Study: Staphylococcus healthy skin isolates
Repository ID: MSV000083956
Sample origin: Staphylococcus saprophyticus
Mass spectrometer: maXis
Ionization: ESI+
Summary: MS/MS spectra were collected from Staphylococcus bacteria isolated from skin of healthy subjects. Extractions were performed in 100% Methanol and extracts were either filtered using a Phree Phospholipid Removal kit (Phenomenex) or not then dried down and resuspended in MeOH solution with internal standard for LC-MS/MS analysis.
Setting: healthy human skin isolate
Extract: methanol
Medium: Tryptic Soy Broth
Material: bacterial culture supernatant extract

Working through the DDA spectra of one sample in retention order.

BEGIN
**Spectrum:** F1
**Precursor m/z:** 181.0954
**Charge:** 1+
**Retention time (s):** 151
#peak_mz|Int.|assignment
107.0636|1|
122.0841|1|
135.0553|1|C7H7N2O+ loss of C2H6O
135.0903|11|C8H11N2+ loss of CH2O2
136.0946|3|
137.1056|15|C8H13N2+ loss of CO2
138.1076|2|
153.1007|1|C8H13N2O+ loss of CO
153.1394|1|
181.0957|100|precursor
END
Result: Ion formula C9H13N2O2+; adduct and structure open.

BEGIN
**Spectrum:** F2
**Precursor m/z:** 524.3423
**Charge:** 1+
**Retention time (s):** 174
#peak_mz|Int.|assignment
116.0708|21|C5H10NO2+
169.1311|51|
197.1270|57|C10H17N2O2+
213.1559|19|
263.1371|30|
310.2094|19|
312.1899|100|
313.1953|16|
409.2800|55|C21H37N4O4+ loss of C5H9NO2
524.3425|89|precursor
END
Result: C26H46N5O6+; most likely C26H45N5O6 as [M+H]+. No structure assigned. Likely class: Polypeptides.
Structure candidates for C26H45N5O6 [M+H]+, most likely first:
- 14% CC(C)CC(NC(=O)C(N)C(C)C)C(=O)N1CCCC1C(=O)NC(C(=O)N1CCCC1C(=O)O)C(C)C
- 3% CCC(C)C(NC(=O)C(N)C(C)C)C(=O)N1CCCC1C(=O)NC(C(=O)N1CCCC1C(=O)O)C(C)C (in silico)
- 83% something else

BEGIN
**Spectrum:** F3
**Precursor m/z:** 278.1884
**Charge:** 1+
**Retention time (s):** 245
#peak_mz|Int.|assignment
91.0545|2|C7H7+ benzyl/tropylium
105.0694|2|C8H9+ loss of C12H15N
117.0688|3|C9H9+ loss of C11H15N
155.0849|1|C12H11+ loss of C8H13N
191.0836|4|C15H11+ loss of C5H13N
205.0986|2|C16H13+ (*C=C1c2ccccc2CCc2ccccc21)
218.1066|2|
233.1302|11|C18H17+ loss of C2H7N
234.1340|2|
278.1883|100|precursor
END
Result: Amitriptyline, C20H23N, [M+H]+, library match (level 2). SMILES CN(C)CCC=C1c2ccccc2CCc2ccccc21

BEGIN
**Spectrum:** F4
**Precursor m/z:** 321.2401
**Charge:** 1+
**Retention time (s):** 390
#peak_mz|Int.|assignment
123.0776|10|C6H12NaO+ loss of C12H22O2
141.1285|7|C9H17O+ loss of C9H17NaO2
282.1510|7|
319.2195|5|
319.3061|2|
321.2365|100|precursor
END
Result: Ion formula C18H34NaO3+; adduct and structure open. Another ion of the same compound would help confirm this.
